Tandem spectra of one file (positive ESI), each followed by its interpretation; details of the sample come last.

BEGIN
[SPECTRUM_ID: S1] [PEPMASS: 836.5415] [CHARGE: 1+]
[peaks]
91.0541, 140 C7H7+
93.0701, 101 C7H9+
95.0856, 154 C7H11+
105.0697, 119 C8H9+
109.1010, 86 C8H13+
117.0697, 96 C9H9+
119.0855, 67 C9H11+
131.0855, 132 C10H11+
133.1011, 91 C10H13+
145.1008, 100 C11H13+
207.9970, 146
341.3043, 291 C21H41O3+
354.3029, 66
651.5333, 1000
END
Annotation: Lipid: PS 40:6 (C46H78NO10P, [M+H]+). It comes off at 5.9 min.

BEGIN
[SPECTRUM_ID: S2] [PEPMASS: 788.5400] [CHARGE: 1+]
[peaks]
95.0855, 38
102.9853, 36
126.9871, 35
182.0331, 33
184.0732, 147
288.7768, 36
333.9775, 36
341.3012, 43
458.6827, 37
560.6686, 34
572.8389, 36
603.5330, 1000 C39H71O4+ loss of C3H8NO6P
657.5386, 32
756.1037, 41
END
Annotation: [M+H]+ of PS 36:2, C42H78NO10P (rule-based lipid annotation). It comes off at 8.2 min.

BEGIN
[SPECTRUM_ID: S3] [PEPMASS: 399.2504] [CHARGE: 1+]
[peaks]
98.9842, 105 H4O4P+
101.0598, 30
101.0962, 143 C6H13O+
111.0441, 53
124.9997, 60 C2H6O4P+
129.0544, 34
143.0103, 209 C2H8O5P+
199.0728, 1000 C6H16O5P+
243.0982, 38 C8H20O6P+ loss of C10H20O
299.1618, 210 C12H28O6P+ loss of C6H12O
END
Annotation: Formula C18H39O7P, ion [M+H]+. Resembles Tri(butoxyethyl)phosphate (CCCCOCCOP(=O)(OCCOCCCC)OCCOCCCC) but not peak for peak; possibly an isomer. Belongs to Organic acids and derivatives > Organic phosphoric acids and derivatives. It comes off at 8.8 min.

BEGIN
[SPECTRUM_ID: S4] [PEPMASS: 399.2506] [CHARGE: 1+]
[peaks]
98.9842, 110 H4O4P+
101.0597, 28
101.0961, 173 C6H13O+
111.0440, 55
124.9997, 61 C2H6O4P+
129.0543, 39
143.0103, 230 C2H8O5P+
199.0727, 1000 C6H16O5P+
243.0984, 35 C8H20O6P+ loss of C10H20O
299.1617, 210 C12H28O6P+ loss of C6H12O
END
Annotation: [M+H]+ of C18H39O7P. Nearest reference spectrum Tri(butoxyethyl)phosphate, CCCCOCCOP(=O)(OCCOCCCC)OCCOCCCC; the fit is partial, so an isomer is as likely. It comes off at 9.8 min.

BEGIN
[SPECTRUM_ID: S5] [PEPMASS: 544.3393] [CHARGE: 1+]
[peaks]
104.1071, 566 C5H14NO+
124.9999, 23
184.0733, 1000 C5H15NO4P+
258.1100, 26
526.3290, 93 C28H49NO6P+ loss of H2O
544.3401, 134 precursor
END
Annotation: LPC 20:4, C28H50NO7P, [M+H]+; lysophosphatidylcholine by its class-specific fragments. It comes off at 15.0 min.

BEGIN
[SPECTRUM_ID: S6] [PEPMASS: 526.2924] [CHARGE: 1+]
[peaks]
91.0543, 104 C7H7+
93.0699, 129 C7H9+
95.0856, 77 C7H11+
98.9842, 83 H4O4P+
105.0699, 117 C8H9+
107.0855, 86 C8H11+
119.0855, 122 C9H11+
124.9998, 87
131.0855, 135 C10H11+
133.1011, 96 C10H13+
145.1012, 88 C11H13+
181.0258, 160 C5H10O5P+
354.2792, 181 C24H36NO+ loss of C3H9O6P
385.2737, 1000 C25H37O3+ loss of C2H8NO4P
END
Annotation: Level 3: LPE 22:6 | C27H44NO7P | [M+H]+. It comes off at 15.0 min.

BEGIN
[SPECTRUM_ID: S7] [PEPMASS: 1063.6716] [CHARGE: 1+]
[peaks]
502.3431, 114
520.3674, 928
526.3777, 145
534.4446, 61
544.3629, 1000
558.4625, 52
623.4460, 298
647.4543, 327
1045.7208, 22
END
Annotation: No annotation. It comes off at 15.2 min.

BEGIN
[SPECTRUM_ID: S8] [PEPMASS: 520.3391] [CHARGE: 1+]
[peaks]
104.1071, 581 C5H14NO+
184.0732, 1000 C5H15NO4P+
258.1101, 26
337.2734, 28
502.3290, 105 C26H49NO6P+ loss of H2O
520.3392, 180 precursor
END
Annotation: Level 3: LPC 18:2 | C26H50NO7P | [M+H]+. Double-bond position and branching are not determined. It comes off at 15.2 min.

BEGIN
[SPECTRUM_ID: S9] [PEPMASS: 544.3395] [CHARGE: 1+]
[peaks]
104.1071, 473 C5H14NO+
124.9999, 21
184.0733, 1000 C5H15NO4P+
258.1100, 23
526.3289, 79 C28H49NO6P+ loss of H2O
544.3398, 114 precursor
END
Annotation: Lipid: LPC 20:4 (C28H50NO7P, [M+H]+). It comes off at 16.0 min.

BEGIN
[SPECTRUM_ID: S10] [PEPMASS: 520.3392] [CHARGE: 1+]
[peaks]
104.1071, 509 C5H14NO+
184.0733, 1000 C5H15NO4P+
258.1100, 23
337.2740, 25
502.3293, 94 C26H49NO6P+ loss of H2O
520.3395, 157 precursor
END
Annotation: lysophosphatidylcholine; LPC 18:2; C26H50NO7P; [M+H]+. It comes off at 16.3 min.

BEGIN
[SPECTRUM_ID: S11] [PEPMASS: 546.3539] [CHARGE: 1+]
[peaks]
104.1070, 442 C5H14NO+
184.0732, 1000 C5H15NO4P+
528.3445, 77 C28H51NO6P+ loss of H2O
546.3547, 127 precursor
END
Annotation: Lipid: LPC 20:3 (C28H52NO7P, [M+H]+). It comes off at 17.5 min.

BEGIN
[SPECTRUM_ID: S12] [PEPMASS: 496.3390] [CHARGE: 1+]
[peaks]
104.1071, 566 C5H14NO+
184.0732, 1000 C5H15NO4P+
258.1100, 25
313.2738, 35
478.3288, 111 C24H49NO6P+ loss of H2O
496.3394, 211 precursor
END
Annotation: Fragments are those of a lysophosphatidylcholine. Mass fits LPC 16:0, C24H50NO7P, as [M+H]+. It comes off at 18.3 min.

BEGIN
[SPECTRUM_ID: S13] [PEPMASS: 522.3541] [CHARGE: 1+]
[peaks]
104.1070, 456 C5H14NO+
184.0731, 1000 C5H15NO4P+
258.1097, 21
339.2892, 28
504.3446, 86 C26H51NO6P+ loss of H2O
522.3547, 150 precursor
END
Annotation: [M+H]+ of LPC 18:1, C26H52NO7P (rule-based lipid annotation). It comes off at 18.4 min.

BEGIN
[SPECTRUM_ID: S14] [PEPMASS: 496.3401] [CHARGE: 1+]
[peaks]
104.1071, 514 C5H14NO+
184.0733, 1000 C5H15NO4P+
258.1101, 24
313.2739, 34
478.3290, 104 C24H49NO6P+ loss of H2O
496.3395, 187 precursor
END
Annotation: Fragments are those of a lysophosphatidylcholine. Mass fits LPC 16:0, C24H50NO7P, as [M+H]+. It comes off at 19.4 min.

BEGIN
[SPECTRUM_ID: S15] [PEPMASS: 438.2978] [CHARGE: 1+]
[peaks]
155.0103, 41 C3H8O5P+
266.2841, 1000 C18H36N+ loss of C3H9O6P
284.2946, 390 C18H38NO+ loss of C3H7O5P
364.2610, 112 C18H39NO4P+ loss of C3H6O2
420.2871, 134 C21H43NO5P+ loss of H2O
438.2973, 102 precursor
END
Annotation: [M+H]+ of LPE O-16:1, C21H44NO6P; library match, given at the level the spectrum supports. It comes off at 20.0 min.

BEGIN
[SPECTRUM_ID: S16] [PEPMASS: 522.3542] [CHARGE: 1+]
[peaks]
104.1071, 456 C5H14NO+
184.0732, 1000 C5H15NO4P+
258.1100, 22
339.2898, 30
504.3448, 87 C26H51NO6P+ loss of H2O
522.3548, 156 precursor
END
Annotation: Fragments are those of a lysophosphatidylcholine. Mass fits LPC 18:1, C26H52NO7P, as [M+H]+. It comes off at 20.4 min.

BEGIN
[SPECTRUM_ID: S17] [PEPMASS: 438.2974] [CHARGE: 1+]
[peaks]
155.0102, 42 C3H8O5P+
266.2842, 1000 C18H36N+ loss of C3H9O6P
284.2947, 423 C18H38NO+ loss of C3H7O5P
364.2610, 117 C18H39NO4P+ loss of C3H6O2
420.2872, 195 C21H43NO5P+ loss of H2O
438.2974, 182 precursor
END
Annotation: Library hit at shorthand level: LPE O-16:1 | C21H44NO6P | [M+H]+. Belongs to ether lysophosphatidylethanolamine. It comes off at 21.1 min.

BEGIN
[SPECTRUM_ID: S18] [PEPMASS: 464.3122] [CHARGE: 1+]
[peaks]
155.0101, 33
292.2998, 1000 C20H38N+ loss of C3H9O6P
310.3103, 416 C20H40NO+ loss of C3H7O5P
390.2764, 123 C20H41NO4P+ loss of C3H6O2
446.3027, 148 C23H45NO5P+ loss of H2O
464.3125, 117 precursor
END
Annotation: Lipid LPE O-18:2 (C23H46NO6P, [M+H]+); chains and positions are not fixed. Confidence 0.95. It comes off at 22.0 min.

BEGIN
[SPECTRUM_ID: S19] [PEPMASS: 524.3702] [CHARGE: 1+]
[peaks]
104.1071, 587 C5H14NO+
184.0732, 1000 C5H15NO4P+
258.1100, 32
341.3051, 35
506.3601, 115 C26H53NO6P+ loss of H2O
524.3710, 220 precursor
END
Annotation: LPC 18:0, C26H54NO7P, [M+H]+; lysophosphatidylcholine by its class-specific fragments. It comes off at 22.6 min.

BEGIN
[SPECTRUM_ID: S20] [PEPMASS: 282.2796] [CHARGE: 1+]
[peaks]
95.0856, 80 C7H11+ loss of C11H25NO
97.1013, 120 C7H13+ loss of C11H23NO
100.0758, 58 C5H10NO+ loss of C13H26
109.1012, 74 C8H13+ loss of C10H23NO
111.1169, 97 C8H15+ loss of C10H21NO
114.0914, 105 C6H12NO+ loss of C12H24
121.1013, 72 C9H13+ loss of C9H23NO
128.1070, 82 C7H14NO+ loss of C11H22
135.1168, 103 C10H15+ loss of C8H21NO
149.1325, 95 C11H17+ loss of C7H19NO
163.1480, 59
247.2417, 304 C18H31+ loss of H2O + NH3
265.2524, 276 C18H33O+ loss of NH3
282.2792, 1000 precursor
END
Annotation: C18H35NO, seen as [M+H]+: FA 18:1 amide. (fatty acid amide). It comes off at 22.8 min.

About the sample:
Organism or sample type: Mus musculus
Instrument: LTQ Orbitrap Velos
Method: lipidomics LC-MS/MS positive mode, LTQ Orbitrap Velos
Time: 7 days
Material: lung
Study: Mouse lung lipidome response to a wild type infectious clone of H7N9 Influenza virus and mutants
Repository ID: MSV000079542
